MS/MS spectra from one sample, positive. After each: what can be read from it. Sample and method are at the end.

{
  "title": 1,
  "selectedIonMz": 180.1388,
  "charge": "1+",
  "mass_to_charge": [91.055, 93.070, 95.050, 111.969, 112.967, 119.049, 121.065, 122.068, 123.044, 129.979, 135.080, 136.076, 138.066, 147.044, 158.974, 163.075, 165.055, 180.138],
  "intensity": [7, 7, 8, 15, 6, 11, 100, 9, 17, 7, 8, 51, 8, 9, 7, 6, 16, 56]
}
Ion formula C11H18NO+; adduct and structure open. Estimated probability 0.95. Observed at 31 s.
Peak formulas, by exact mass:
- 180.138 = C11H18NO+ precursor
- 136.076 = C8H10NO+ (C3H8 lost)
- 135.080 = C9H11O+ (C2H7N lost)
- 121.065 = C8H9O+ (C3H9N lost)
- 95.050 = C6H7O+ (C5H11N lost)
- 93.070 = C7H9+ (C4H9NO lost)
- 91.055 = C7H7+ (C4H11NO lost)

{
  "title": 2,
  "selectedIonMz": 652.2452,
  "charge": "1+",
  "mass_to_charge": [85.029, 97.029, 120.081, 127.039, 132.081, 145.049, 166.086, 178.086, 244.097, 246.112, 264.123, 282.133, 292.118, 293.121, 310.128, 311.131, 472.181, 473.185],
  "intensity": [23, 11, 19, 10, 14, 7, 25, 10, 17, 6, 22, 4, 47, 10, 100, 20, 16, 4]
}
Ion formula C27H42NO17+; adduct and structure open. Estimated probability 1.00. Observed at 34 s.
Peak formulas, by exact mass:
- 472.181 = C21H30NO11+ (C6H12O6 lost)
- 310.128 = C15H20NO6+
- 292.118 = C15H18NO5+
- 282.133 = C14H20NO5+
- 264.123 = C14H18NO4+
- 246.112 = C14H16NO3+
- 244.097 = C14H14NO3+
- 178.086 = C10H12NO2+
- 166.086 = C9H12NO2+
- 145.049 = C6H9O4+
- 132.081 = C9H10N+
- 127.039 = C6H7O3+
- 120.081 = C8H10N+
- 97.029 = C5H5O2+
- 85.029 = C4H5O2+

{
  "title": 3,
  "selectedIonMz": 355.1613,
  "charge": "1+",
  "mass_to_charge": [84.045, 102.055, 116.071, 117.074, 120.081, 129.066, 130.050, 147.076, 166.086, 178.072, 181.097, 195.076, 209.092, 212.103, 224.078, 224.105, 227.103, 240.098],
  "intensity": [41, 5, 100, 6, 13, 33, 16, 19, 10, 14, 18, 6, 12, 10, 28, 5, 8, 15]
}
C15H23N4O6+; most likely C15H22N4O6 as [M+H]+. No structure assigned. Estimated probability 0.98. Observed at 34 s.
Peak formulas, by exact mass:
- 240.098 = C10H14N3O4+ (C5H9NO2 lost)
- 227.103 = C10H15N2O4+ (C5H8N2O2 lost)
- 212.103 = C9H14N3O3+ (C6H9NO3 lost)
- 209.092 = C10H13N2O3+ (C5H10N2O3 lost)
- 195.076 = C9H11N2O3+ (C6H12N2O3 lost)
- 181.097 = C9H13N2O2+ (C6H10N2O4 lost)
- 166.086 = C9H12NO2+ (C6H11N3O4 lost)
- 147.076 = C5H11N2O3+
- 130.050 = C5H8NO3+
- 129.066 = C5H9N2O2+
- 120.081 = C8H10N+
- 116.071 = C5H10NO2+
- 102.055 = C4H8NO2+
- 84.045 = C4H6NO+
Candidates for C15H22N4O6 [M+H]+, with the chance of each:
- NC(=O)CCC(NC(=O)C1CCC(=O)N1)C(=O)N1CCCC1C(=O)O (in silico): 21%
- something else: 79%

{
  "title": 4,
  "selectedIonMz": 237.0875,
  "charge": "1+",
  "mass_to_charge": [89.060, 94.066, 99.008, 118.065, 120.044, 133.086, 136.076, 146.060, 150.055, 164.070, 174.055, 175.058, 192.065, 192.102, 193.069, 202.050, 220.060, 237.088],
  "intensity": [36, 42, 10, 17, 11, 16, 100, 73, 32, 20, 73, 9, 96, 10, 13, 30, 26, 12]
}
Tentative: Formylkynurenine (C11H12N2O4, [M+H]+), NC(CC(=O)c1ccccc1NC=O)C(=O)O, or a close isomer. Class: Organooxygen compounds. Observed at 34 s.
Peak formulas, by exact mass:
- 237.088 = C11H13N2O4+ precursor
- 220.060 = C11H10NO4+ (NH3 lost)
- 202.050 = C11H8NO3+ (H2O + NH3 lost)
- 192.065 = C10H10NO3+ (CH3NO lost)
- 174.055 = C10H8NO2+ (CH5NO2 lost)
- 164.070 = C9H10NO2+ (C2H3NO2 lost)
- 150.055 = C8H8NO2+ (C3H5NO2 lost)
- 146.060 = C9H8NO+ (C2H5NO3 lost)
- 136.076 = C8H10NO+ (C3H3NO3 lost)
- 120.044 = C7H6NO+ (C4H7NO3 lost)
- 118.065 = C8H8N+ (C3H5NO4 lost)
- 99.008 = C4H3O3+ (C7H10N2O lost)
- 94.066 = C6H8N+ (C5H5NO4 lost)

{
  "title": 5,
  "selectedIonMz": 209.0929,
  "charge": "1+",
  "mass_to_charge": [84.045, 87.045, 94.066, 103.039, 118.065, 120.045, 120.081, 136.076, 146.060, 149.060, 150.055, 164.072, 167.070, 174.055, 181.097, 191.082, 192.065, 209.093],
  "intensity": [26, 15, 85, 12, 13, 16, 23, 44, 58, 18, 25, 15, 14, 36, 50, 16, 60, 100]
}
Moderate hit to Kynurenine, O=C(O)C(N)CC(=O)c1ccccc1N; C10H12N2O3 as [M+H]+. The formula is firmer than the structure. Belongs to Organic oxygen compounds / Organooxygen compounds. Observed at 35 s.
Peak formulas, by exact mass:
- 209.093 = C10H13N2O3+ precursor
- 192.065 = C10H10NO3+ (NH3 lost)
- 174.055 = C10H8NO2+ (H2O + NH3 lost)
- 150.055 = C8H8NO2+ (C2H5NO lost)
- 146.060 = C9H8NO+ (CH5NO2 lost)
- 136.076 = C8H10NO+ (C2H3NO2 lost)
- 120.045 = C7H6NO+ (C3H7NO2 lost)
- 118.065 = C8H8N+ (C2H5NO3 lost)
- 94.066 = C6H8N+ (C4H5NO3 lost)

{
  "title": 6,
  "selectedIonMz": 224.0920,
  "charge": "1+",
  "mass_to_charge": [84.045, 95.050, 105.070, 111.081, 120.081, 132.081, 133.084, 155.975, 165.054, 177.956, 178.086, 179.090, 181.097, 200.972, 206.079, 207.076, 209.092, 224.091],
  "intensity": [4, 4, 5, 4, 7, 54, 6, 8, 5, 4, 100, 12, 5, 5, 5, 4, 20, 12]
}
C11H14NO4+; most likely C11H13NO4 as [M+H]+. No structure assigned. Class: Carboxylic acids and derivatives. Estimated probability 0.94. Observed at 37 s.
Peak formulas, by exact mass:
- 224.091 = C11H14NO4+ precursor
- 178.086 = C10H12NO2+ (CH2O2 lost)
- 165.054 = C9H9O3+ (C2H5NO lost)
- 132.081 = C9H10N+ (C2H4O4 lost)
- 120.081 = C8H10N+ (C3H4O4 lost)
- 111.081 = C7H11O+ (C4H3NO3 lost)
- 105.070 = C8H9+ (C3H5NO4 lost)
Candidates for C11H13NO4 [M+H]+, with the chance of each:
- 2-(carboxymethylamino)-3-phenylpropanoic acid, O=C(O)CNC(Cc1ccccc1)C(=O)O: 11%
- something else: 89%

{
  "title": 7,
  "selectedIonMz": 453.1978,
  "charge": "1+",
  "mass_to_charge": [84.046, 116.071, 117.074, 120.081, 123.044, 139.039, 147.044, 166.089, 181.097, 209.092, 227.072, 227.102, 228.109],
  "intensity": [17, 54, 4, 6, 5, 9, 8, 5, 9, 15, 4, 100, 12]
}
Ion formula C20H29N4O8+; adduct and structure open. Estimated probability 0.93. Observed at 38 s.
Peak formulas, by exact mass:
- 228.109 = C7H18NO7+
- 227.102 = C10H15N2O4+
- 209.092 = C10H13N2O3+
- 181.097 = C9H13N2O2+
- 147.044 = C9H7O2+
- 139.039 = C7H7O3+
- 123.044 = C7H7O2+
- 120.081 = C8H10N+
- 116.071 = C5H10NO2+

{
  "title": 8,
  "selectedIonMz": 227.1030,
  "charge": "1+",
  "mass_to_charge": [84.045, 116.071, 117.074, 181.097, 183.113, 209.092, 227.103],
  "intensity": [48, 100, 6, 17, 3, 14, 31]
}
Putatively PyroGlu-Pro (C10H14N2O4, [M+H]+): O=C1CCC(C(=O)N2CCCC2C(=O)O)N1. Compound class: Carboxylic acids and derivatives. Observed at 40 s.
Peak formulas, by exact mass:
- 227.103 = C10H15N2O4+ precursor
- 209.092 = C10H13N2O3+ (H2O lost)
- 183.113 = C9H15N2O2+ (CO2 lost)
- 181.097 = C9H13N2O2+ (CH2O2 lost)
- 116.071 = C5H10NO2+ (C5H5NO2 lost)
- 84.045 = C4H6NO+ (*C1CCC(=O)N1)

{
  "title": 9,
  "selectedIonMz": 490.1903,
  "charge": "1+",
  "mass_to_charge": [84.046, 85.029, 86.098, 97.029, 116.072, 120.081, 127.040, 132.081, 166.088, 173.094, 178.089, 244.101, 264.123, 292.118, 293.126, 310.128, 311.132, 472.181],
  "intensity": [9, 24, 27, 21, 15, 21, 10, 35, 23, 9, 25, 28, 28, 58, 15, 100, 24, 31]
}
C21H32NO12+; most likely C21H31NO12 as [M+H]+. No structure assigned. Estimated probability 0.96. Observed at 40 s.
Peak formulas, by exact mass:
- 472.181 = C21H30NO11+ (H2O lost)
- 310.128 = C15H20NO6+ (C6H12O6 lost)
- 293.126 = C15H19NO5+•
- 292.118 = C15H18NO5+ (C6H14O7 lost)
- 264.123 = C14H18NO4+
- 132.081 = C9H10N+
- 120.081 = C8H10N+
- 97.029 = C5H5O2+
- 85.029 = C4H5O2+
Candidates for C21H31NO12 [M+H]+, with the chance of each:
- O=C(O)C(Cc1ccccc1)NCC1(O)OCC(O)C(OC2OC(CO)C(O)C(O)C2O)C1O: 19%
- O=C(O)C(Cc1ccccc1)NCC1(O)OC(CO)C(OC2OC(CO)C(O)C(O)C2O)C1O (in silico): 5%
- something else: 76%

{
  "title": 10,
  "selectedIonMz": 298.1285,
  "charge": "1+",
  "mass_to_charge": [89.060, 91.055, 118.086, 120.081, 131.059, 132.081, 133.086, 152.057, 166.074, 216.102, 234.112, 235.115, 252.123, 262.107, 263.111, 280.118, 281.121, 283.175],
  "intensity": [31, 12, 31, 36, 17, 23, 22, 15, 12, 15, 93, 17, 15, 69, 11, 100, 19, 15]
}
C14H20NO6+; most likely C14H19NO6 as [M+H]+. No structure assigned. Class: Carboxylic acids and derivatives. Estimated probability 0.94. Observed at 41 s.
Peak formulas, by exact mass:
- 280.118 = C14H18NO5+ (H2O lost)
- 262.107 = C14H16NO4+ (2 H2O lost)
- 252.123 = C13H18NO4+ (CH2O2 lost)
- 234.112 = C13H16NO3+ (CH2O2 + H2O lost)
- 216.102 = C13H14NO2+ (CH6O4 lost)
- 133.086 = C6H13O3+ (C8H7NO3 lost)
- 132.081 = C9H10N+ (C5H10O6 lost)
- 120.081 = C8H10N+ (C6H10O6 lost)
- 118.086 = C5H12NO2+ (C9H8O4 lost)
- 91.055 = C7H7+
- 89.060 = C4H9O2+
Candidates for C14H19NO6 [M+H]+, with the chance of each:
- O=C(O)C(Cc1ccccc1)NCC1(O)OCC(O)C1O: 24%
- O=C(O)C(Cc1ccccc1)NCC(=O)C(O)C(O)CO: 19%
- something else: 57%

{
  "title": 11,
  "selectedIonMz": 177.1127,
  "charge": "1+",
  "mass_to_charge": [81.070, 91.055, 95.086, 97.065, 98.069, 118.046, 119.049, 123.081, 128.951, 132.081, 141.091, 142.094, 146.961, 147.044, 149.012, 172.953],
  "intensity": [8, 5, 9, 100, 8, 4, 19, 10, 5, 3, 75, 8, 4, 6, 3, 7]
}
C8H17O4+; most likely C8H16O4 as [M+H]+. No structure assigned. Estimated probability 0.97. Observed at 45 s.
Peak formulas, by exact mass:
- 141.091 = C8H13O2+ (2 H2O lost)
- 97.065 = C6H9O+ (C2H8O3 lost)
- 95.086 = C7H11+ (CH6O4 lost)
- 91.055 = C7H7+ (CH10O4 lost)
- 81.070 = C6H9+ (C2H8O4 lost)
Candidates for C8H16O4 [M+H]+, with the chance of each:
- CC(O)C1(O)CCC(O)OC1C (in silico): 18%
- 2,3-Dihydropyrenophorolic acid, CC(O)CCC(O)CCC(=O)O: 4%
- something else: 78%

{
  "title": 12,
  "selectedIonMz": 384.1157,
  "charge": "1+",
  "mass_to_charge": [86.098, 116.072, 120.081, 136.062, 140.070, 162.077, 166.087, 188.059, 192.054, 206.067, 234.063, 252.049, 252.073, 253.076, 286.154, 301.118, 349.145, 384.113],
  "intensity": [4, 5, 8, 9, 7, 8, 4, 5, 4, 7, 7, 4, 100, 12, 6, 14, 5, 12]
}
C14H17N5O8, [M+H]+: S-N6-succinyladenosine or an isomer (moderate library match). O=C(O)CC(Nc1ncnc2c1ncn2C1OC(CO)C(O)C1O)C(=O)O. Belongs to Nucleosides, nucleotides, and analogues / Purine nucleosides. Observed at 46 s.
Peak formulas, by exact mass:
- 384.113 = C14H18N5O8+ precursor
- 252.073 = C9H10N5O4+ (C5H8O4 lost)
- 234.063 = C9H8N5O3+ (C5H10O5 lost)
- 206.067 = C8H8N5O2+ (C6H10O6 lost)
- 162.077 = C7H8N5+
- 136.062 = C5H6N5+

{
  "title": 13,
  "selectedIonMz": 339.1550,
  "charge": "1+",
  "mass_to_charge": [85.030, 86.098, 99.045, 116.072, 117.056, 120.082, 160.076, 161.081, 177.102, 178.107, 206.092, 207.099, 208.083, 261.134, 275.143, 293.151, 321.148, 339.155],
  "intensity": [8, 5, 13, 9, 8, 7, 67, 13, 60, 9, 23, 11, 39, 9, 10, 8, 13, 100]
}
C16H23N2O6+; most likely C16H22N2O6 as [M+H]+. No structure assigned. Estimated probability 0.93. Observed at 46 s.
Peak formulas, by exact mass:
- 339.155 = C16H23N2O6+ precursor
- 293.151 = C15H21N2O4+ (CH2O2 lost)
- 261.134 = C12H21O6+ (C4H2N2 lost)
- 208.083 = C10H12N2O3+•
- 177.102 = C10H13N2O+ (C6H10O5 lost)
- 160.076 = C10H10NO+ (C6H13NO5 lost)
- 120.082 = C8H10N+

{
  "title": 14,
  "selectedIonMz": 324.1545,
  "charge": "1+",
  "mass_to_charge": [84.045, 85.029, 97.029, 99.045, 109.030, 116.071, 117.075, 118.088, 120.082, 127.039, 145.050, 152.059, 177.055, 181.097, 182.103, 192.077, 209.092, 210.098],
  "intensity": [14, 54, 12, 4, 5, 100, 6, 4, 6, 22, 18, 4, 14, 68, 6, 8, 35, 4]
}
C15H22N3O5+; most likely C15H21N3O5 as [M+H]+. No structure assigned. Estimated probability 0.92. Observed at 48 s.
Peak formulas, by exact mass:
- 209.092 = C10H13N2O3+ (C5H9NO2 lost)
- 192.077 = C9H10N3O2+ (C6H12O3 lost)
- 181.097 = C9H13N2O2+ (C6H9NO3 lost)
- 177.055 = C10H9O3+ (C5H13N3O2 lost)
- 145.050 = C6H9O4+ (C9H13N3O lost)
- 127.039 = C6H7O3+ (C9H15N3O2 lost)
- 116.071 = C5H10NO2+
- 97.029 = C5H5O2+
- 85.029 = C4H5O2+
- 84.045 = C4H6NO+
Candidates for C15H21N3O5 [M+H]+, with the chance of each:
- O=C1CCC(C(=O)N2CCCC2C(=O)N2CCCC2C(=O)O)N1 (in silico): 15%
- something else: 85%

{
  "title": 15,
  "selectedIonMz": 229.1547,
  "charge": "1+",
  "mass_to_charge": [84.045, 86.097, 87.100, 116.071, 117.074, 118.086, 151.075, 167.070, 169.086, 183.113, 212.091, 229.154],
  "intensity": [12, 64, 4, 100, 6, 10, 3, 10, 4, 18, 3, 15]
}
C11H21N2O3+; most likely C11H20N2O3 as [M+H]+. No structure assigned. Class: Carboxylic acids and derivatives. Estimated probability 0.96. Observed at 49 s.
Peak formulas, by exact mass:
- 229.154 = C11H21N2O3+ precursor
- 183.113 = C9H15N2O2+ (C2H6O lost)
- 118.086 = C5H12NO2+ (C6H9NO lost)
- 116.071 = C5H10NO2+ (C6H11NO lost)
- 86.097 = C5H12N+ (C6H9NO3 lost)
- 84.045 = C4H6NO+ (C7H15NO2 lost)
Candidates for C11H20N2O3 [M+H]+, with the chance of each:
- Leucylproline, CC(C)CC(N)C(=O)N1CCCC1C(=O)O: 7%
- H-Ile-Pro-OH, CCC(C)C(N)C(=O)N1CCCC1C(=O)O: 4%
- something else: 89%

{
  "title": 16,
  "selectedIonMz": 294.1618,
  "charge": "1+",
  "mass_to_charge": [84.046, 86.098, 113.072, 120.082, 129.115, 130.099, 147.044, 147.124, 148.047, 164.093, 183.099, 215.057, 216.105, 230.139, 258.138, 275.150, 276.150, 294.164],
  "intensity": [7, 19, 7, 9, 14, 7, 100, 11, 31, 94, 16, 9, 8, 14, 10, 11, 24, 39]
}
Not annotated. Observed at 54 s.

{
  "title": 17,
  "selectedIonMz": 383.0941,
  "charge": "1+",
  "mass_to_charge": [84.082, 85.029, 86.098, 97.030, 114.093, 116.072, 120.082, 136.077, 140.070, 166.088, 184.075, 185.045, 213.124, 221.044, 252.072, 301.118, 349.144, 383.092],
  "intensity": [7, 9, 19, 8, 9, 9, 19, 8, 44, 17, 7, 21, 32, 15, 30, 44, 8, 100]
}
No confident match or formula. Observed at 55 s.

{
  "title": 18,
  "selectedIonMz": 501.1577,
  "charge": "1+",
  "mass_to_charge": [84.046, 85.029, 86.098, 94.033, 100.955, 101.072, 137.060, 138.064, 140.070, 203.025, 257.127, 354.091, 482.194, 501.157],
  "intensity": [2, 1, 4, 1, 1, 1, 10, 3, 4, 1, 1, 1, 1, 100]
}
Unknown. Observed at 56 s.

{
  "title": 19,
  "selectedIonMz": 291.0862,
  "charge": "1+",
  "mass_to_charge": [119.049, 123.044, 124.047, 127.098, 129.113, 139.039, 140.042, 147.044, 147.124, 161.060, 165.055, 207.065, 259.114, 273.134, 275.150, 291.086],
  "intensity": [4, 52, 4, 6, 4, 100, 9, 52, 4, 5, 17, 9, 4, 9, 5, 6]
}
[M+H]+, C15H14O6, Oc1cc(O)c2c(c1)OC(c1ccc(O)c(O)c1)C(O)C2, epicatechin [level 2] Alternative with the same formula: 3`,4,4`,5,7-Pentahydroxyflavan (Oc1cc(O)c2c(c1)OC(c1ccc(O)c(O)c1)CC2O). Belongs to Phenylpropanoids and polyketides / Flavonoids. Observed at 59 s.
Peak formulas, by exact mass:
- 291.086 = C15H15O6+ precursor
- 207.065 = C11H11O4+ (C4H4O2 lost)
- 165.055 = C9H9O3+ (C6H6O3 lost)
- 161.060 = C10H9O2+ (C5H6O4 lost)
- 147.044 = C9H7O2+ (C6H8O4 lost)
- 139.039 = C7H7O3+ (C8H8O3 lost)
- 123.044 = C7H7O2+ (C8H8O4 lost)
- 119.049 = C8H7O+ (C7H8O5 lost)

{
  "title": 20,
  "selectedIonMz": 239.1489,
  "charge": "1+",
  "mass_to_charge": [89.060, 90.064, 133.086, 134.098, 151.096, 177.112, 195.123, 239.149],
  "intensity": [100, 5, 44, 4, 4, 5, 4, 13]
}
Ion formula C10H23O6+; adduct and structure open. Class: Organooxygen compounds. May be an in-source fragment. Estimated probability 1.00. Observed at 59 s.
Peak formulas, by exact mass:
- 239.149 = C10H23O6+ precursor
- 177.112 = C8H17O4+ (C2H6O2 lost)
- 133.086 = C6H13O3+ (C4H10O3 lost)
- 89.060 = C4H9O2+ (C6H14O4 lost)

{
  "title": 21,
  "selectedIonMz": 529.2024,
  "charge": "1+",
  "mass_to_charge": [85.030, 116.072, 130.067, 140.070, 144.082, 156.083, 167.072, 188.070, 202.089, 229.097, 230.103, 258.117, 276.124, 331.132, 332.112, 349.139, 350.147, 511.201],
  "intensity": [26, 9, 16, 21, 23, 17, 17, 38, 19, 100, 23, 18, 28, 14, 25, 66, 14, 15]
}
C23H33N2O12+; most likely C23H32N2O12 as [M+H]+. No structure assigned. Estimated probability 0.95. Observed at 59 s.
Peak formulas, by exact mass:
- 350.147 = C17H22N2O6+•
- 349.139 = C17H21N2O6+ (C6H12O6 lost)
- 332.112 = C17H18NO6+ (C6H15NO6 lost)
- 331.132 = C22H19O3+ (CH14N2O9 lost)
- 276.124 = C15H18NO4+
- 230.103 = C10H16NO5+
- 229.097 = C13H13N2O2+
- 188.070 = C11H10NO2+
- 167.072 = C12H9N+•
- 140.070 = C7H10NO2+

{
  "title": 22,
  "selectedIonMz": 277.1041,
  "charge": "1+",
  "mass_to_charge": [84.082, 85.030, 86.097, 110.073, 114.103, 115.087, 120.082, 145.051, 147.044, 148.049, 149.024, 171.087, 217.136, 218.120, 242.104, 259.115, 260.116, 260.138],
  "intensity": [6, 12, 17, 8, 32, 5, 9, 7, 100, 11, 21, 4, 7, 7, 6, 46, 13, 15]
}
No confident match or formula. Observed at 60 s.

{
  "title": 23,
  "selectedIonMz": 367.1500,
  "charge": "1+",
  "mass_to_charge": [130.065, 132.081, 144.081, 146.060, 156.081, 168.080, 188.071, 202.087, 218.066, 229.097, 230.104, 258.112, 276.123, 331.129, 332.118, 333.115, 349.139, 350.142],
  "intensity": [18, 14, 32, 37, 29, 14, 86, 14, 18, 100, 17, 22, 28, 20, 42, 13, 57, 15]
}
C17H22N2O7, [M+H]+: 1-beta-D-Glucopyranosyl-L-tryptophan or an isomer (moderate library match). NC(Cc1cn(C2OC(CO)C(O)C(O)C2O)c2ccccc12)C(=O)O. (Nucleoside and nucleotide analogues). Observed at 60 s.
Peak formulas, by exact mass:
- 276.123 = C15H18NO4+ (C2H5NO3 lost)
- 258.112 = C15H16NO3+ (C2H7NO4 lost)
- 229.097 = C13H13N2O2+ (C4H10O5 lost)
- 218.066 = C8H12NO6+ (C9H11NO lost)
- 202.087 = C12H12NO2+ (C5H11NO5 lost)
- 188.071 = C11H10NO2+ (C6H13NO5 lost)
- 168.080 = C12H10N+ (C5H13NO7 lost)
- 156.081 = C11H10N+
- 146.060 = C9H8NO+
- 144.081 = C10H10N+
- 132.081 = C9H10N+
- 130.065 = C9H8N+

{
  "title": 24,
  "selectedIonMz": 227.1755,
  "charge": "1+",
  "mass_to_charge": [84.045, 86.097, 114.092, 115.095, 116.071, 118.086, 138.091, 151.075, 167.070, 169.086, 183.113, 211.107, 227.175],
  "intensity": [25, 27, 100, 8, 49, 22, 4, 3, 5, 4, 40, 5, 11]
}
Ion formula C12H23N2O2+; adduct and structure open. Estimated probability 0.92. Observed at 60 s.
Peak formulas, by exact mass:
- 227.175 = C12H23N2O2+ precursor
- 183.113 = C9H15N2O2+ (C3H8 lost)
- 118.086 = C5H12NO2+ (C7H11N lost)
- 116.071 = C5H10NO2+ (C7H13N lost)
- 114.092 = C6H12NO+ (C6H11NO lost)
- 86.097 = C5H12N+ (C7H11NO2 lost)
- 84.045 = C4H6NO+ (C8H17NO lost)

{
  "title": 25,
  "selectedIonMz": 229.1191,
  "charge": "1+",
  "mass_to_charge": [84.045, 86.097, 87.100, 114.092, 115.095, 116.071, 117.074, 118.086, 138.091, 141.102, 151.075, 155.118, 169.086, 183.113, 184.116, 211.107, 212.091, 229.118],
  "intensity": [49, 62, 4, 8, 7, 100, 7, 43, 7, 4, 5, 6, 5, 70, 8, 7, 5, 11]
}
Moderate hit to Pyroglutamylvaline, CC(C)C(NC(=O)C1CCC(=O)N1)C(=O)O; C10H16N2O4 as [M+H]+. The formula is firmer than the structure. Belongs to Organic acids and derivatives > Carboxylic acids and derivatives. Observed at 60 s.
Peak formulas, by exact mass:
- 229.118 = C10H17N2O4+ precursor
- 211.107 = C10H15N2O3+ (H2O lost)
- 183.113 = C9H15N2O2+ (CH2O2 lost)
- 155.118 = C8H15N2O+ (C2H2O3 lost)
- 138.091 = C8H12NO+ (C2H5NO3 lost)
- 118.086 = C5H12NO2+ (C5H5NO2 lost)
- 116.071 = C5H10NO2+ (C5H7NO2 lost)
- 86.097 = C5H12N+ (C5H5NO4 lost)
- 84.045 = C4H6NO+ (C6H11NO3 lost)

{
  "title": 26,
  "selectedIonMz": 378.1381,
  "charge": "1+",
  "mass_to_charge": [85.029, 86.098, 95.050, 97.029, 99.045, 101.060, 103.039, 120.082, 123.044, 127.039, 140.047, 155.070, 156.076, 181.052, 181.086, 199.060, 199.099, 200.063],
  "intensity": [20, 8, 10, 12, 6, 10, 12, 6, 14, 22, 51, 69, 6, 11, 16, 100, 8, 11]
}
Glucosyringic acid, COc1cc(C(=O)O)cc(OC)c1OC1OC(CO)C(O)C(O)C1O or a close isomer (C15H20O10, [M+NH4]+). Class: Tannins. Estimated probability 0.91. Observed at 63 s.
Peak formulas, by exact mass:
- 199.060 = C9H11O5+ (C6H13NO5 lost)
- 181.086 = C10H13O3+ (C5H11NO7 lost)
- 181.052 = C12H7NO+•
- 155.070 = C8H11O3+
- 140.047 = C7H8O3+•
- 127.039 = C6H7O3+
- 123.044 = C7H7O2+
- 103.039 = C4H7O3+
- 101.060 = C5H9O2+
- 97.029 = C5H5O2+
- 95.050 = C6H7O+
- 85.029 = C4H5O2+
Candidates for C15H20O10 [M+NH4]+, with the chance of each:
- Glucosyringic acid, COc1cc(C(=O)O)cc(OC)c1OC1OC(CO)C(O)C(O)C1O: 39%
- Benzoic acid + 1O, 2MeO, O-Hex, COc1cc(C(=O)OC2OC(CO)C(O)C(O)C2O)cc(OC)c1O: 12%
- something else: 49%

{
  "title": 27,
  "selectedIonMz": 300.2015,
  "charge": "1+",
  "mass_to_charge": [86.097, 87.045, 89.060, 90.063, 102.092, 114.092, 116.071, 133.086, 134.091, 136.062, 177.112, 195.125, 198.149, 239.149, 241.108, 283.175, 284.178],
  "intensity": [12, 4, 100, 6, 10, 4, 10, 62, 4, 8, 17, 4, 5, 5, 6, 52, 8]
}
Best structure, with high confidence: Hexaethylene glycol, OCCOCCOCCOCCOCCOCCO (C12H26O7, [M+NH4]+). Class: Organooxygen compounds. Estimated probability 0.91. Observed at 64 s.
Peak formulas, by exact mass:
- 283.175 = C12H27O7+ (NH3 lost)
- 239.149 = C10H23O6+ (*OCCOCCOCCOCCOCCO)
- 198.149 = C11H20NO2+ (CH10O5 lost)
- 133.086 = C6H13O3+ (*CCOCCOCCO)
- 89.060 = C4H9O2+ (*CCOCCO)
Candidates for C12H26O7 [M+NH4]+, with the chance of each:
- Hexaethylene glycol, OCCOCCOCCOCCOCCOCCO: 91%
- something else: 9%

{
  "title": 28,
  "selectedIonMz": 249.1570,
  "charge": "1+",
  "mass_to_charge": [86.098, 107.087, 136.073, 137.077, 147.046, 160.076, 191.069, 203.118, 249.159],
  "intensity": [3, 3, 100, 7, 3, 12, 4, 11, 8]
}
Ion formula C12H22N2NaO2+; adduct and structure open. This ion alone may not settle the call. Estimated probability 0.95. Observed at 65 s.
Peak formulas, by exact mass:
- 249.159 = C12H22N2NaO2+ precursor
- 136.073 = C6H11NNaO+ (C6H11NO lost)

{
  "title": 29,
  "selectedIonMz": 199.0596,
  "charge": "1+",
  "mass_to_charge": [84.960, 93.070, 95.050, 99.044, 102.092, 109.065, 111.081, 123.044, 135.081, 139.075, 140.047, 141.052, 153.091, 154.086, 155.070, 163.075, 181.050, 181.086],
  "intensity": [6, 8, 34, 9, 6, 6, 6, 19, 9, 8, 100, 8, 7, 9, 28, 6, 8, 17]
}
Level 3: C9H10O5 | [M+H]+ | Syringic acid or isomer | COc1cc(C(=O)O)cc(OC)c1O. (Benzene and substituted derivatives) Possibly an in-source product of scan 26. Observed at 65 s.
Peak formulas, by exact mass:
- 181.050 = C9H9O4+ (H2O lost)
- 155.070 = C8H11O3+ (CO2 lost)
- 140.047 = C7H8O3+•
- 123.044 = C7H7O2+ (C2H4O3 lost)
- 95.050 = C6H7O+ (C3H4O4 lost)

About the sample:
Source given for the study: environmental samples
Mass spectrometer: Q-Exactive
Preparation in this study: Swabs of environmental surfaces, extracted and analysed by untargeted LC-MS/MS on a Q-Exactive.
Material: environmental swab
Setting: human habitat
Study: MS Human Habitat Group 2
